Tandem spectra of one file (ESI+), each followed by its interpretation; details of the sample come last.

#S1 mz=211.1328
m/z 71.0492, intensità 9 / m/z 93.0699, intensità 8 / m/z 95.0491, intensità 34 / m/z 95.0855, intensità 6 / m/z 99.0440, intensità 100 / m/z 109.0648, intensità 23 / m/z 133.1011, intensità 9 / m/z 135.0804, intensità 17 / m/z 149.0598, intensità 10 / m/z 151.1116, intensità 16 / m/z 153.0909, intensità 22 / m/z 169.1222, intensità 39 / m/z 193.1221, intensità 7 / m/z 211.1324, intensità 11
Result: The ion is C12H19O3+. Retention time: 2.4 min.
Peak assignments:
  71.0492 C4H7O+ (loss of C8H12O2)
  93.0699 C7H9+ (loss of C5H10O3)
  95.0491 C6H7O+ (loss of C6H12O2)
  95.0855 C7H11+ (loss of C5H8O3)
  99.0440 C5H7O2+ (loss of C7H12O)
  109.0648 C7H9O+ (loss of C5H10O2)
  133.1011 C10H13+ (loss of C2H6O3)
  135.0804 C9H11O+ (loss of C3H8O2)
  149.0598 C9H9O2+ (loss of C3H10O)
  151.1116 C10H15O+ (loss of C2H4O2)
  153.0909 C9H13O2+ (loss of C3H6O)
  169.1222 C10H17O2+ (loss of C2H2O)
  193.1221 C12H17O2+ (loss of H2O)
  211.1324 C12H19O3+ precursor

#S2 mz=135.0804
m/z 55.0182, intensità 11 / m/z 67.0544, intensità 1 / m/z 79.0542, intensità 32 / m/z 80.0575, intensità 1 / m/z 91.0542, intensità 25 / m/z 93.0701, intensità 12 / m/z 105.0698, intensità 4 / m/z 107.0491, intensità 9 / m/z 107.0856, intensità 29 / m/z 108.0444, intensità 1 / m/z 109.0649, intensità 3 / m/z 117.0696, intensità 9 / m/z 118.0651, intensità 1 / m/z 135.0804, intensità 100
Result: The ion is C9H11O+. Retention time: 2.4 min.
Peak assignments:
  55.0182 C3H3O+ (loss of C6H8)
  79.0542 C6H7+ (loss of C3H4O)
  91.0542 C7H7+ (loss of C2H4O)
  93.0701 C7H9+ (loss of C2H2O)
  105.0698 C8H9+ (loss of CH2O)
  107.0491 C7H7O+ (loss of C2H4)
  107.0856 C8H11+ (loss of CO)
  109.0649 C7H9O+ (loss of C2H2)
  117.0696 C9H9+ (loss of H2O)
  135.0804 C9H11O+ precursor

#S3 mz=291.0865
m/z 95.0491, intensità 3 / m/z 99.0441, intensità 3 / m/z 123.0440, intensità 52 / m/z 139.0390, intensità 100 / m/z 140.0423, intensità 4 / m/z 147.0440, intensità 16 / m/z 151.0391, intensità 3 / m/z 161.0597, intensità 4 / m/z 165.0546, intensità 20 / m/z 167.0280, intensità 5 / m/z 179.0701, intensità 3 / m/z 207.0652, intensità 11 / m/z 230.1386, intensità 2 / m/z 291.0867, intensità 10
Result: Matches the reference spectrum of epicatechin. Formula C15H14O6, ion [M+H]+, structure Oc1cc(O)c2c(c1)OC(c1ccc(O)c(O)c1)C(O)C2. Could also be 3`,4,4`,5,7-Pentahydroxyflavan (Oc1cc(O)c2c(c1)OC(c1ccc(O)c(O)c1)CC2O). Retention time: 2.4 min.
Peak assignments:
  95.0491 C6H7O+ (loss of C9H8O5)
  123.0440 C7H7O2+ (loss of C8H8O4)
  139.0390 C7H7O3+ (loss of C8H8O3)
  147.0440 C9H7O2+ (loss of C6H8O4)
  151.0391 C8H7O3+ (loss of C7H8O3)
  161.0597 C10H9O2+ (loss of C5H6O4)
  165.0546 C9H9O3+ (loss of C6H6O3)
  179.0701 C10H11O3+ (loss of C5H4O3)
  207.0652 C11H11O4+ (loss of C4H4O2)
  291.0867 C15H15O6+ precursor

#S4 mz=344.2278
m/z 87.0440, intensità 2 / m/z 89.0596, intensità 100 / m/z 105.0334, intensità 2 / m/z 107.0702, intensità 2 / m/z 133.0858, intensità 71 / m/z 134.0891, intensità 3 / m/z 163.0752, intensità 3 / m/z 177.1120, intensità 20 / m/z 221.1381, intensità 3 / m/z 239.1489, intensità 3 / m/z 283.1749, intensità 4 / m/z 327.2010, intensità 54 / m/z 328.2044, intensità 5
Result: Best structure, with high confidence: heptaethylene glycol, OCCOCCOCCOCCOCCOCCOCCO (C14H30O8, [M+NH4]+). Retention time: 2.5 min.
Ranked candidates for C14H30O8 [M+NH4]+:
  heptaethylene glycol, OCCOCCOCCOCCOCCOCCOCCO, p=96%
  not listed, p=4%
Peak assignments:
  89.0596 C4H9O2+ (piece *CCOCCO)
  133.0858 C6H13O3+ (piece *CCOCCOCCO)
  177.1120 C8H17O4+ (piece *CCOCCOCCOCCO)
  327.2010 C14H31O8+ (loss of NH3)

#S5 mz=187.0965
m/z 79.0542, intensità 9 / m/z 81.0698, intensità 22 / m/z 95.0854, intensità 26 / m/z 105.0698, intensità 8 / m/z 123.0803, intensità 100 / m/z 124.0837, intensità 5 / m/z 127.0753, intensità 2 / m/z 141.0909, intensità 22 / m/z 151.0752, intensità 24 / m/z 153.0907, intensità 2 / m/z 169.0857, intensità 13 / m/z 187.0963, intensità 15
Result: C9H15O4+; most likely C9H14O4 as [M+H]+. No structure assigned. Retention time: 2.5 min.
Peak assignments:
  79.0542 C6H7+ (loss of C3H8O4)
  81.0698 C6H9+ (loss of C3H6O4)
  95.0854 C7H11+ (loss of C2H4O4)
  105.0698 C8H9+ (loss of CH6O4)
  123.0803 C8H11O+ (loss of CH2O2 + H2O)
  141.0909 C8H13O2+ (loss of CH2O2)
  151.0752 C9H11O2+ (loss of 2 H2O)
  169.0857 C9H13O3+ (loss of H2O)
  187.0963 C9H15O4+ precursor

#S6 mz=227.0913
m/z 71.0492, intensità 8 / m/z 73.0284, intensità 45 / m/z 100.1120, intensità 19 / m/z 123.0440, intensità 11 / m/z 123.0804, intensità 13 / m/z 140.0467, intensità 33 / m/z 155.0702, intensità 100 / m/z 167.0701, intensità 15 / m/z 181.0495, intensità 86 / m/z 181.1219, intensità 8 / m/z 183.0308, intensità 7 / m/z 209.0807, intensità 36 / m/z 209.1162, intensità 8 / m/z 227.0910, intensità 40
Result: C11H15O5+; most likely C11H14O5 as [M+H]+. No structure assigned. Retention time: 2.5 min.
Ranked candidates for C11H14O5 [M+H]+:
  COc1cc(C(=O)CCO)cc(OC)c1O, p=44%
  COc1cc(C(=O)CCO)cc(CO)c1O, p=3%
  not listed, p=53%
Peak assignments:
  71.0492 C4H7O+ (loss of C7H8O4)
  73.0284 C3H5O2+ (loss of C8H10O3)
  123.0440 C7H7O2+ (loss of C4H8O3)
  123.0804 C8H11O+ (loss of C3H4O4)
  140.0467 C7H8O3+•
  155.0702 C8H11O3+ (loss of C3H4O2)
  167.0701 C9H11O3+ (loss of C2H4O2)
  181.0495 C9H9O4+ (loss of C2H6O)
  209.0807 C11H13O4+ (loss of H2O)
  227.0910 C11H15O5+ precursor

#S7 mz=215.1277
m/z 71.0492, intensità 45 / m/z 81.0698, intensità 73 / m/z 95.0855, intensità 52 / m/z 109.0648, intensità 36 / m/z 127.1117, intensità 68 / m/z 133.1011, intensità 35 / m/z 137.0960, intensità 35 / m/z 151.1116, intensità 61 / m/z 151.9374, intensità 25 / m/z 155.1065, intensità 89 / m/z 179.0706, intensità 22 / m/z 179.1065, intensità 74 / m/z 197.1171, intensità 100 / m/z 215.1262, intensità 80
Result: The ion is C11H19O4+. Possibly formed in the source. Retention time: 2.5 min.
Peak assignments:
  71.0492 C4H7O+ (loss of C7H12O3)
  81.0698 C6H9+ (loss of C5H10O4)
  95.0855 C7H11+ (loss of C4H8O4)
  109.0648 C7H9O+ (loss of C4H10O3)
  127.1117 C8H15O+ (loss of C3H4O3)
  133.1011 C10H13+ (loss of CH6O4)
  137.0960 C9H13O+ (loss of C2H6O3)
  151.1116 C10H15O+ (loss of CH2O2 + H2O)
  155.1065 C9H15O2+ (loss of C2H4O2)
  179.1065 C11H15O2+ (loss of 2 H2O)
  197.1171 C11H17O3+ (loss of H2O)
  215.1262 C11H19O4+ precursor

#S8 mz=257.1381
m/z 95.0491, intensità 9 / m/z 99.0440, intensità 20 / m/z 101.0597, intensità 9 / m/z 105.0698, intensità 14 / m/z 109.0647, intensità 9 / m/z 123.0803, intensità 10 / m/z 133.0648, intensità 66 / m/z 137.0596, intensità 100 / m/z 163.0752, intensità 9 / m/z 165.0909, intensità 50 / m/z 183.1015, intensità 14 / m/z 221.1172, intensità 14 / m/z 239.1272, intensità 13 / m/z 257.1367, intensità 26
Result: The ion is C13H21O5+. Retention time: 2.5 min.
Peak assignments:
  95.0491 C6H7O+ (loss of C7H14O4)
  99.0440 C5H7O2+ (loss of C8H14O3)
  101.0597 C5H9O2+ (loss of C8H12O3)
  105.0698 C8H9+ (loss of C5H12O5)
  109.0647 C7H9O+ (loss of C6H12O4)
  123.0803 C8H11O+ (loss of C5H10O4)
  133.0648 C9H9O+ (loss of C4H12O4)
  137.0596 C8H9O2+ (loss of C5H12O3)
  163.0752 C10H11O2+ (loss of C3H10O3)
  165.0909 C10H13O2+ (loss of C3H8O3)
  183.1015 C10H15O3+ (loss of C3H6O2)
  221.1172 C13H17O3+ (loss of 2 H2O)
  239.1272 C13H19O4+ (loss of H2O)
  257.1367 C13H21O5+ precursor

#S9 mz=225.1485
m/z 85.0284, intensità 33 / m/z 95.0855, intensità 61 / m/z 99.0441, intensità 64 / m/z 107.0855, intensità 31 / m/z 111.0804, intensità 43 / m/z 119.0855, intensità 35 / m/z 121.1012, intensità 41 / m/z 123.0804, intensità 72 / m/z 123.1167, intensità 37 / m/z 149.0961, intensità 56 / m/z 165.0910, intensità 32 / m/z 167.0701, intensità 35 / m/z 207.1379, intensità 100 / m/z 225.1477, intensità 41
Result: The ion is C13H21O3+. Retention time: 2.5 min.
Peak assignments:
  85.0284 C4H5O2+ (loss of C9H16O)
  95.0855 C7H11+ (loss of C6H10O3)
  99.0441 C5H7O2+ (loss of C8H14O)
  107.0855 C8H11+ (loss of C5H10O3)
  111.0804 C7H11O+ (loss of C6H10O2)
  119.0855 C9H11+ (loss of C4H10O3)
  121.1012 C9H13+ (loss of C4H8O3)
  123.0804 C8H11O+ (loss of C5H10O2)
  123.1167 C9H15+ (loss of C4H6O3)
  149.0961 C10H13O+ (loss of C3H8O2)
  165.0910 C10H13O2+ (loss of C3H8O)
  167.0701 C9H11O3+ (loss of C4H10)
  207.1379 C13H19O2+ (loss of H2O)
  225.1477 C13H21O3+ precursor

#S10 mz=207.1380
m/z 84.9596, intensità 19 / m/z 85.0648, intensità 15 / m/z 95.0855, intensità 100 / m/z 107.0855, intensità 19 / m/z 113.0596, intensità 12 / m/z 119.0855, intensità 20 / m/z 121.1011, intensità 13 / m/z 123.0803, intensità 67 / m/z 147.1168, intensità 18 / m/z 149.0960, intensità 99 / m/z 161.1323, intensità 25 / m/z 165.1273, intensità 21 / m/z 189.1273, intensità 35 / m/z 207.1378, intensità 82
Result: The ion is C13H19O2+. Retention time: 2.5 min.
Peak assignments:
  85.0648 C5H9O+ (loss of C8H10O)
  95.0855 C7H11+ (loss of C6H8O2)
  107.0855 C8H11+ (loss of C5H8O2)
  113.0596 C6H9O2+ (loss of C7H10)
  119.0855 C9H11+ (loss of C4H8O2)
  121.1011 C9H13+ (loss of C4H6O2)
  123.0803 C8H11O+ (loss of C5H8O)
  147.1168 C11H15+ (loss of C2H4O2)
  149.0960 C10H13O+ (loss of C3H6O)
  161.1323 C12H17+ (loss of CH2O2)
  165.1273 C11H17O+ (loss of C2H2O)
  189.1273 C13H17O+ (loss of H2O)
  207.1378 C13H19O2+ precursor

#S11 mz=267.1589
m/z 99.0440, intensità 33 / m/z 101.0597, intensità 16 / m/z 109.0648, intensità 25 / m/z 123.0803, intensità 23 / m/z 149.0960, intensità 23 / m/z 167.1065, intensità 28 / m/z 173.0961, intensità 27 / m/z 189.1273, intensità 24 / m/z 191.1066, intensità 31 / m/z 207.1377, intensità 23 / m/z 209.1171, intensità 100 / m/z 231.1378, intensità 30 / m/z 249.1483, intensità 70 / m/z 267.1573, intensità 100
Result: The ion is C15H23O4+. Retention time: 2.6 min.
Peak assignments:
  99.0440 C5H7O2+ (loss of C10H16O2)
  101.0597 C5H9O2+ (loss of C10H14O2)
  109.0648 C7H9O+ (loss of C8H14O3)
  123.0803 C8H11O+ (loss of C7H12O3)
  149.0960 C10H13O+ (loss of C5H10O3)
  167.1065 C10H15O2+ (loss of C5H8O2)
  173.0961 C12H13O+ (loss of C3H10O3)
  189.1273 C13H17O+ (loss of C2H6O3)
  191.1066 C12H15O2+ (loss of C3H8O2)
  207.1377 C13H19O2+ (loss of C2H4O2)
  209.1171 C12H17O3+ (loss of C3H6O)
  231.1378 C15H19O2+ (loss of 2 H2O)
  249.1483 C15H21O3+ (loss of H2O)
  267.1573 C15H23O4+ precursor

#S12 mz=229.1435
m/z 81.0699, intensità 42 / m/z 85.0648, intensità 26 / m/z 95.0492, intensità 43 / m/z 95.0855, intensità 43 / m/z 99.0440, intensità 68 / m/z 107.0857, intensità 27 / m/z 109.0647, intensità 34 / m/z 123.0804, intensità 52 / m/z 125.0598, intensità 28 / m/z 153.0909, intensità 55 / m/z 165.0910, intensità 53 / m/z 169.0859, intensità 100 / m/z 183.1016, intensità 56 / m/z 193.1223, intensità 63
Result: C12H21O4+; most likely C12H20O4 as [M+H]+. No structure assigned. Retention time: 2.6 min.
Peak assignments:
  81.0699 C6H9+ (loss of C6H12O4)
  85.0648 C5H9O+ (loss of C7H12O3)
  95.0492 C6H7O+ (loss of C6H14O3)
  95.0855 C7H11+ (loss of C5H10O4)
  99.0440 C5H7O2+ (loss of C7H14O2)
  107.0857 C8H11+ (loss of C4H10O4)
  109.0647 C7H9O+ (loss of C5H12O3)
  123.0804 C8H11O+ (loss of C4H10O3)
  125.0598 C7H9O2+ (loss of C5H12O2)
  153.0909 C9H13O2+ (loss of C3H8O2)
  165.0910 C10H13O2+ (loss of C2H8O2)
  169.0859 C9H13O3+ (loss of C3H8O)
  183.1016 C10H15O3+ (loss of C2H6O)
  193.1223 C12H17O2+ (loss of 2 H2O)

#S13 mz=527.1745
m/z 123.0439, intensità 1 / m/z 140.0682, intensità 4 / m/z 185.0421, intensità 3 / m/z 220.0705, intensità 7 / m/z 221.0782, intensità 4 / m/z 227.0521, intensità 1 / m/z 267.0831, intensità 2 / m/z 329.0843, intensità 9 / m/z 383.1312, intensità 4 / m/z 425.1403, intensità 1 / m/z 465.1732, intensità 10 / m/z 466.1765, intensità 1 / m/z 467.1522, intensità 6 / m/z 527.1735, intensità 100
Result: C22H32NaO13+; most likely C22H32O13 as [M+Na]+. No structure assigned. Retention time: 2.6 min.
Ranked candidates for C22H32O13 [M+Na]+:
  COc1cc(CCO)cc(OC)c1OC1OC(COC(=O)CC(C)(O)CC(=O)O)C(O)C(O)C1O (in silico), p=10%
  COc1cc(CC(O)CO)ccc1OC1OC(COC(=O)CC(C)(O)CC(=O)O)C(O)C(O)C1O (in silico), p=4%
  not listed, p=86%
Peak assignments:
  123.0439 C7H7O2+
  185.0421 C6H10NaO5+
  220.0705 C10H13NaO4+•
  221.0782 C10H14NaO4+
  227.0521 C8H12NaO6+
  267.0831 C11H16NaO6+
  329.0843 C12H18NaO9+ (loss of C10H14O4)
  383.1312 C16H24NaO9+ (loss of C6H8O4)
  425.1403 C18H26NaO10+ (loss of C4H6O3)
  465.1732 C21H30NaO10+ (loss of CH2O3)
  467.1522 C20H28NaO11+ (loss of C2H4O2)
  527.1735 C22H32NaO13+ precursor

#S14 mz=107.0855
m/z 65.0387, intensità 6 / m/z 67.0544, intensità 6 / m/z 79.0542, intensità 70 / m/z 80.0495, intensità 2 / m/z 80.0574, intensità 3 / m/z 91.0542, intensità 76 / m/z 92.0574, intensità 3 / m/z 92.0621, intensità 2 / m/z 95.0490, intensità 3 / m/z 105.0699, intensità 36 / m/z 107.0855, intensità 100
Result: The ion is C8H11+. Retention time: 2.6 min.
Peak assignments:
  65.0387 C5H5+ (loss of C3H6)
  67.0544 C5H7+ (loss of C3H4)
  79.0542 C6H7+ (loss of C2H4)
  91.0542 C7H7+ (loss of CH4)
  107.0855 C8H11+ precursor

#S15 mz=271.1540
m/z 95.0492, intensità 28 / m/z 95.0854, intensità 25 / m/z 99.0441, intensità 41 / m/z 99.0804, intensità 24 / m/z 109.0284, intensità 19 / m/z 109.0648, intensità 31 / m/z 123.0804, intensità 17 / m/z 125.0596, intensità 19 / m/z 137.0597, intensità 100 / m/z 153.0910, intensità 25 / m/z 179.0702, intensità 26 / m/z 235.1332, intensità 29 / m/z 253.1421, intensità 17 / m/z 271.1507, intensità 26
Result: The ion is C14H23O5+. Retention time: 2.6 min.
Peak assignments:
  95.0492 C6H7O+ (loss of C8H16O4)
  95.0854 C7H11+ (loss of C7H12O5)
  99.0441 C5H7O2+ (loss of C9H16O3)
  99.0804 C6H11O+ (loss of C8H12O4)
  109.0284 C6H5O2+ (loss of C8H18O3)
  109.0648 C7H9O+ (loss of C7H14O4)
  123.0804 C8H11O+ (loss of C6H12O4)
  125.0596 C7H9O2+ (loss of C7H14O3)
  137.0597 C8H9O2+ (loss of C6H14O3)
  153.0910 C9H13O2+ (loss of C5H10O3)
  235.1332 C14H19O3+ (loss of 2 H2O)
  271.1507 C14H23O5+ precursor

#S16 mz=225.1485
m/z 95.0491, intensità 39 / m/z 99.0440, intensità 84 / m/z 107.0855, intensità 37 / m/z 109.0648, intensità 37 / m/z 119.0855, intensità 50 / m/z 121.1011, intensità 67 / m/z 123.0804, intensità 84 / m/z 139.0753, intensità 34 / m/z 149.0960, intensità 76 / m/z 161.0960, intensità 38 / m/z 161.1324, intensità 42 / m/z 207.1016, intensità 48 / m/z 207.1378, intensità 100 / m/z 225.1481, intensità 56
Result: The ion is C13H21O3+. Retention time: 2.7 min.
Peak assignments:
  95.0491 C6H7O+ (loss of C7H14O2)
  99.0440 C5H7O2+ (loss of C8H14O)
  107.0855 C8H11+ (loss of C5H10O3)
  109.0648 C7H9O+ (loss of C6H12O2)
  119.0855 C9H11+ (loss of C4H10O3)
  121.1011 C9H13+ (loss of C4H8O3)
  123.0804 C8H11O+ (loss of C5H10O2)
  139.0753 C8H11O2+ (loss of C5H10O)
  149.0960 C10H13O+ (loss of C3H8O2)
  161.0960 C11H13O+ (loss of C2H8O2)
  161.1324 C12H17+ (loss of CH2O2 + H2O)
  207.1378 C13H19O2+ (loss of H2O)
  225.1481 C13H21O3+ precursor

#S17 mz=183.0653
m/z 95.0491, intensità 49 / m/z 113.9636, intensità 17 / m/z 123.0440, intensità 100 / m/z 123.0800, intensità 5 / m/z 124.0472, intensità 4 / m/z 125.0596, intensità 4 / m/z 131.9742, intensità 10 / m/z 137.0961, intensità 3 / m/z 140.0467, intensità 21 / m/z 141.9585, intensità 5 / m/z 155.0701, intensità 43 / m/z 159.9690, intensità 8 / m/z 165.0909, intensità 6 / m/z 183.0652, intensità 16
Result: C9H11O4+; most likely C9H10O4 as [M+H]+. No structure assigned. Retention time: 2.7 min.
Ranked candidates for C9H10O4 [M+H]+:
  Syringaldehyde, COc1cc(C=O)cc(OC)c1O, p=28%
  5-hydroxy-2,4-dimethoxybenzaldehyde, COc1cc(OC)c(C=O)cc1O, p=3%
  4-hydroxy-2,5-dimethoxybenzaldehyde, COc1cc(C=O)c(OC)cc1O, p=3%
  not listed, p=66%
Peak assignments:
  95.0491 C6H7O+ (loss of C3H4O3)
  123.0440 C7H7O2+ (loss of C2H4O2)
  140.0467 C7H8O3+•
  155.0701 C8H11O3+ (loss of CO)
  183.0652 C9H11O4+ precursor

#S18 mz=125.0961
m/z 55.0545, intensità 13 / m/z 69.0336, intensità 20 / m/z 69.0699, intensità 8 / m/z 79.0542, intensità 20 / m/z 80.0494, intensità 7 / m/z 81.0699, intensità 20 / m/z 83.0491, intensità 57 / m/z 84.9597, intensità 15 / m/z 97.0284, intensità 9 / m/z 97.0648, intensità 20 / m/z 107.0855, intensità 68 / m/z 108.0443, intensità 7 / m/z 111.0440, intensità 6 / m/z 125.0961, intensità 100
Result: The ion is C8H13O+. Retention time: 2.8 min.
Peak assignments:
  55.0545 C4H7+ (loss of C4H6O)
  69.0336 C4H5O+ (loss of C4H8)
  69.0699 C5H9+ (loss of C3H4O)
  79.0542 C6H7+ (loss of C2H6O)
  81.0699 C6H9+ (loss of C2H4O)
  83.0491 C5H7O+ (loss of C3H6)
  97.0648 C6H9O+ (loss of C2H4)
  107.0855 C8H11+ (loss of H2O)
  125.0961 C8H13O+ precursor

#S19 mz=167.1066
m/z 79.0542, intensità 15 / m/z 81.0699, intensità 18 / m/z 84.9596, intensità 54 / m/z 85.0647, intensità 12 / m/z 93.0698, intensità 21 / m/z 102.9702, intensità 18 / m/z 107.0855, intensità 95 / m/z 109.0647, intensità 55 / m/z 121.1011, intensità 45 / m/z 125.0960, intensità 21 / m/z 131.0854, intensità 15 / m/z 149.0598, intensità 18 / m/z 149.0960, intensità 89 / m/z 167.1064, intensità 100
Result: The ion is C10H15O2+. Retention time: 2.8 min.
Peak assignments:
  79.0542 C6H7+ (loss of C4H8O2)
  81.0699 C6H9+ (loss of C4H6O2)
  85.0647 C5H9O+ (loss of C5H6O)
  93.0698 C7H9+ (loss of C3H6O2)
  107.0855 C8H11+ (loss of C2H4O2)
  109.0647 C7H9O+ (loss of C3H6O)
  121.1011 C9H13+ (loss of CH2O2)
  125.0960 C8H13O+ (loss of C2H2O)
  131.0854 C10H11+ (loss of 2 H2O)
  149.0960 C10H13O+ (loss of H2O)
  167.1064 C10H15O2+ precursor

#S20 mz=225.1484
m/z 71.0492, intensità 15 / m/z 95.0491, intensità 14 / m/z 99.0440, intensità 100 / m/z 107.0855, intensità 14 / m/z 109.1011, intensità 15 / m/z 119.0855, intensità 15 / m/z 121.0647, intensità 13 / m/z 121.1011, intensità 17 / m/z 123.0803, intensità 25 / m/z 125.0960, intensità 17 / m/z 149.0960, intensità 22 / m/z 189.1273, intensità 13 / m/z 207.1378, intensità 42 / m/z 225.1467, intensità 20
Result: C13H21O3+; most likely C13H20O3 as [M+H]+. No structure assigned. Retention time: 2.9 min.
Peak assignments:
  71.0492 C4H7O+ (loss of C9H14O2)
  95.0491 C6H7O+ (loss of C7H14O2)
  99.0440 C5H7O2+ (loss of C8H14O)
  107.0855 C8H11+ (loss of C5H10O3)
  109.1011 C8H13+ (loss of C5H8O3)
  119.0855 C9H11+ (loss of C4H10O3)
  121.0647 C8H9O+ (loss of C5H12O2)
  121.1011 C9H13+ (loss of C4H8O3)
  123.0803 C8H11O+ (loss of C5H10O2)
  125.0960 C8H13O+ (loss of C5H8O2)
  149.0960 C10H13O+ (loss of C3H8O2)
  189.1273 C13H17O+ (loss of 2 H2O)
  207.1378 C13H19O2+ (loss of H2O)
  225.1467 C13H21O3+ precursor

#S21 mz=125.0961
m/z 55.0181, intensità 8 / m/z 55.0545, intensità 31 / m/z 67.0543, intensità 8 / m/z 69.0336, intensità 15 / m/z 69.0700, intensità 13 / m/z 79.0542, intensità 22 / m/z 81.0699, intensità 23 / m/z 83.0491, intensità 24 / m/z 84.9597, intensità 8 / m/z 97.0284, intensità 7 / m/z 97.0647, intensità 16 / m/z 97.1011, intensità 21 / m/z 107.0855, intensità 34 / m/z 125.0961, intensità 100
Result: The ion is C8H13O+. Possibly formed in the source. Retention time: 3.0 min.
Peak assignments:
  55.0181 C3H3O+ (loss of C5H10)
  55.0545 C4H7+ (loss of C4H6O)
  67.0543 C5H7+ (loss of C3H6O)
  69.0336 C4H5O+ (loss of C4H8)
  69.0700 C5H9+ (loss of C3H4O)
  79.0542 C6H7+ (loss of C2H6O)
  81.0699 C6H9+ (loss of C2H4O)
  83.0491 C5H7O+ (loss of C3H6)
  97.0647 C6H9O+ (loss of C2H4)
  97.1011 C7H13+ (loss of CO)
  107.0855 C8H11+ (loss of H2O)
  125.0961 C8H13O+ precursor

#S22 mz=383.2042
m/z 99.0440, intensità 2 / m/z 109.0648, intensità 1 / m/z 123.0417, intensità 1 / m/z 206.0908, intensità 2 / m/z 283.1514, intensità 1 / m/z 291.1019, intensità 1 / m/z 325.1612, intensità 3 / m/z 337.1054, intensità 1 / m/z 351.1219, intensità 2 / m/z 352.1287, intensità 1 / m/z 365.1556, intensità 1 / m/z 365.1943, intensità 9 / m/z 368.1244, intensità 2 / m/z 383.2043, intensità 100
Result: C18H32NaO7+; most likely C18H32O7 as [M+Na]+. No structure assigned. Retention time: 3.0 min.
Peak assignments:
  99.0440 C5H7O2+
  109.0648 C7H9O+
  123.0417 C5H8NaO2+
  283.1514 C13H24NaO5+ (loss of C5H8O2)
  325.1612 C15H26NaO6+ (loss of C3H6O)
  365.1943 C18H30NaO6+ (loss of H2O)
  383.2043 C18H32NaO7+ precursor

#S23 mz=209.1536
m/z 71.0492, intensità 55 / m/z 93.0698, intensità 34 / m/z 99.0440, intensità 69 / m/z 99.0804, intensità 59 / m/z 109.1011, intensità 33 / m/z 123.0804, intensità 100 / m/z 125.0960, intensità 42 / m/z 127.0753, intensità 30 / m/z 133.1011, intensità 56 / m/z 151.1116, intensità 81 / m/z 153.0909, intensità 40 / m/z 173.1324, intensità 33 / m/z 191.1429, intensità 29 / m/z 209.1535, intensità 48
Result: The ion is C13H21O2+. Retention time: 3.1 min.
Peak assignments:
  71.0492 C4H7O+ (loss of C9H14O)
  93.0698 C7H9+ (loss of C6H12O2)
  99.0440 C5H7O2+ (loss of C8H14)
  99.0804 C6H11O+ (loss of C7H10O)
  109.1011 C8H13+ (loss of C5H8O2)
  123.0804 C8H11O+ (loss of C5H10O)
  125.0960 C8H13O+ (loss of C5H8O)
  127.0753 C7H11O2+ (loss of C6H10)
  133.1011 C10H13+ (loss of C3H8O2)
  151.1116 C10H15O+ (loss of C3H6O)
  153.0909 C9H13O2+ (loss of C4H8)
  173.1324 C13H17+ (loss of 2 H2O)
  191.1429 C13H19O+ (loss of H2O)
  209.1535 C13H21O2+ precursor

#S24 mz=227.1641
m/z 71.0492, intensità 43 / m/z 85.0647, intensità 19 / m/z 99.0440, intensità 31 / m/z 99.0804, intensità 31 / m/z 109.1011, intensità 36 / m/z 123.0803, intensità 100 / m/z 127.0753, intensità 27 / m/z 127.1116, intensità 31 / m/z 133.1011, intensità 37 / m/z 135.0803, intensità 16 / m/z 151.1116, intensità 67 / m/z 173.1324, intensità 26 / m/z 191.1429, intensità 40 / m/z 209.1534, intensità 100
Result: C13H23O3+; most likely C13H22O3 as [M+H]+. No structure assigned. Retention time: 3.1 min.
Ranked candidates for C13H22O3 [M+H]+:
  6,6-dimethyl-2,5,10-undecanetrione, CC(=O)CCCC(C)(C)C(=O)CCC(C)=O, p=16%
  not listed, p=84%
Peak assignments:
  71.0492 C4H7O+ (loss of C9H16O2)
  85.0647 C5H9O+ (loss of C8H14O2)
  99.0440 C5H7O2+ (loss of C8H16O)
  99.0804 C6H11O+ (loss of C7H12O2)
  109.1011 C8H13+ (loss of C5H10O3)
  123.0803 C8H11O+ (loss of C5H12O2)
  127.0753 C7H11O2+ (loss of C6H12O)
  127.1116 C8H15O+ (loss of C5H8O2)
  133.1011 C10H13+ (loss of C3H10O3)
  151.1116 C10H15O+ (loss of C3H8O2)
  173.1324 C13H17+ (loss of 3 H2O)
  191.1429 C13H19O+ (loss of 2 H2O)
  209.1534 C13H21O2+ (loss of H2O)

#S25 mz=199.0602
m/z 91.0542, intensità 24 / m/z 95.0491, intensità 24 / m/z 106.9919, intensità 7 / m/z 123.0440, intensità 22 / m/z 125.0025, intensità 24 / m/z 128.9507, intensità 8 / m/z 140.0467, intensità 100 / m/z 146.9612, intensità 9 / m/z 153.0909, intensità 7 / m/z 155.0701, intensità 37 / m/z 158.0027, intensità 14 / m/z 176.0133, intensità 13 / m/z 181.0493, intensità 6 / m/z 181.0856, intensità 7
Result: C9H11O5+; most likely C9H10O5 as [M+H]+. No structure assigned. Class: Benzene and substituted derivatives. Retention time: 3.1 min.
Ranked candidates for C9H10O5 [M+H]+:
  Syringic acid, COc1cc(C(=O)O)cc(OC)c1O, p=30%
  3-Hydroxy-4,5-dimethoxybenzoic acid, COc1cc(C(=O)O)cc(O)c1OC, p=24%
  not listed, p=46%
Peak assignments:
  91.0542 C7H7+ (loss of C2H4O5)
  95.0491 C6H7O+ (loss of C3H4O4)
  123.0440 C7H7O2+ (loss of C2H4O3)
  140.0467 C7H8O3+•
  155.0701 C8H11O3+ (loss of CO2)
  181.0493 C9H9O4+ (loss of H2O)

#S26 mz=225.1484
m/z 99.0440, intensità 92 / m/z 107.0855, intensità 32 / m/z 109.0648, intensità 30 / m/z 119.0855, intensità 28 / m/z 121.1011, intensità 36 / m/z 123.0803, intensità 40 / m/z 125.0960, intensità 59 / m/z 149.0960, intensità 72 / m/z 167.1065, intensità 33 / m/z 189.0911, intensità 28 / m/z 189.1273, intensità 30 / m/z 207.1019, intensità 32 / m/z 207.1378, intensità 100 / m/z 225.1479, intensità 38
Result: C13H21O3+; most likely C13H20O3 as [M+H]+. No structure assigned. Retention time: 3.1 min.
Peak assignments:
  99.0440 C5H7O2+ (loss of C8H14O)
  107.0855 C8H11+ (loss of C5H10O3)
  109.0648 C7H9O+ (loss of C6H12O2)
  119.0855 C9H11+ (loss of C4H10O3)
  121.1011 C9H13+ (loss of C4H8O3)
  123.0803 C8H11O+ (loss of C5H10O2)
  125.0960 C8H13O+ (loss of C5H8O2)
  149.0960 C10H13O+ (loss of C3H8O2)
  167.1065 C10H15O2+ (loss of C3H6O)
  189.1273 C13H17O+ (loss of 2 H2O)
  207.1378 C13H19O2+ (loss of H2O)
  225.1479 C13H21O3+ precursor

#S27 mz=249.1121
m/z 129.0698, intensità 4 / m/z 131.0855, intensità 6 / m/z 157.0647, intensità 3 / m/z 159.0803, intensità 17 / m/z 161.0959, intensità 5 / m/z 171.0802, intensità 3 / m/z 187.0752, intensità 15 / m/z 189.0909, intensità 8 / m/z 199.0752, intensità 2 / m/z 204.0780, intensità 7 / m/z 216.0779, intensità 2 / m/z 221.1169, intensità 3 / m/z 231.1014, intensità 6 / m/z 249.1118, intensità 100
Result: The ion is C14H17O4+. Retention time: 3.2 min.
Peak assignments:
  129.0698 C10H9+ (loss of C4H8O4)
  131.0855 C10H11+ (loss of C4H6O4)
  157.0647 C11H9O+ (loss of C3H8O3)
  159.0803 C11H11O+ (loss of C3H6O3)
  161.0959 C11H13O+ (loss of C3H4O3)
  171.0802 C12H11O+ (loss of C2H6O3)
  187.0752 C12H11O2+ (loss of C2H6O2)
  189.0909 C12H13O2+ (loss of C2H4O2)
  199.0752 C13H11O2+ (loss of CH6O2)
  204.0780 C12H12O3+•
  216.0779 C13H12O3+•
  221.1169 C13H17O3+ (loss of CO)
  231.1014 C14H15O3+ (loss of H2O)
  249.1118 C14H17O4+ precursor

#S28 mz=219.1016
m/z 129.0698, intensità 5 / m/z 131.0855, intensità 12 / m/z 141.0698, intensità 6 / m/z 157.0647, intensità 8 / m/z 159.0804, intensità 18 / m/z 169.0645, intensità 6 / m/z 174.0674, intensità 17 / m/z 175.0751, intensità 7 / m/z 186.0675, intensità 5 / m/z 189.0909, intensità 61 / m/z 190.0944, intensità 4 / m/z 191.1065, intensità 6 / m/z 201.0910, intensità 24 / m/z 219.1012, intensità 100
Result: The ion is C13H15O3+. Retention time: 3.2 min.
Peak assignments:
  129.0698 C10H9+ (loss of C3H6O3)
  131.0855 C10H11+ (loss of C3H4O3)
  141.0698 C11H9+ (loss of C2H6O3)
  157.0647 C11H9O+ (loss of C2H6O2)
  159.0804 C11H11O+ (loss of C2H4O2)
  169.0645 C12H9O+ (loss of CH6O2)
  174.0674 C11H10O2+•
  175.0751 C11H11O2+ (loss of C2H4O)
  189.0909 C12H13O2+ (loss of CH2O)
  191.1065 C12H15O2+ (loss of CO)
  201.0910 C13H13O2+ (loss of H2O)
  219.1012 C13H15O3+ precursor

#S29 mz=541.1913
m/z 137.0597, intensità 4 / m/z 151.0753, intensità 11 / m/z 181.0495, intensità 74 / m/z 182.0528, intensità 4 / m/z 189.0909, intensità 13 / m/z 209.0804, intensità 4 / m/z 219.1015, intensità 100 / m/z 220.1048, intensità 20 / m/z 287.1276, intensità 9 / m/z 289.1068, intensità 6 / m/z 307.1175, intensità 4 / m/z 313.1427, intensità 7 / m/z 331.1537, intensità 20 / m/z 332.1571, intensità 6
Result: No confident match or formula. Retention time: 3.2 min.

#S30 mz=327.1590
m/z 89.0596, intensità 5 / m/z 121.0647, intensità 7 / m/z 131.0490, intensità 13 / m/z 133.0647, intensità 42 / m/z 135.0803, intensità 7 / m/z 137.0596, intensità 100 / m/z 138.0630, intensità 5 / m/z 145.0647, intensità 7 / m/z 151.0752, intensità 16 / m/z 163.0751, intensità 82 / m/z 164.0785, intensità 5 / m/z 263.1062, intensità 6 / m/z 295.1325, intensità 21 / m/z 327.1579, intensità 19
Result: The ion is C20H23O4+. Retention time: 3.4 min.
Peak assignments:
  121.0647 C8H9O+
  131.0490 C9H7O+ (loss of C11H16O3)
  133.0647 C9H9O+ (loss of C11H14O3)
  135.0803 C9H11O+ (loss of C11H12O3)
  137.0596 C8H9O2+ (loss of C12H14O2)
  145.0647 C10H9O+ (loss of C10H14O3)
  151.0752 C9H11O2+ (loss of C11H12O2)
  163.0751 C10H11O2+ (loss of C10H12O2)
  263.1062 C18H15O2+ (loss of C2H8O2)
  295.1325 C19H19O3+ (loss of CH4O)
  327.1579 C20H23O4+ precursor

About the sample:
Source given for the study: built environment
Instrument: Q Exactive
Run details: material: wood surface swab; method: C18 positive ESI Q Exactive Plus; setting: research building; extract: 50% ethanol; surface location: conference_room_table
Study: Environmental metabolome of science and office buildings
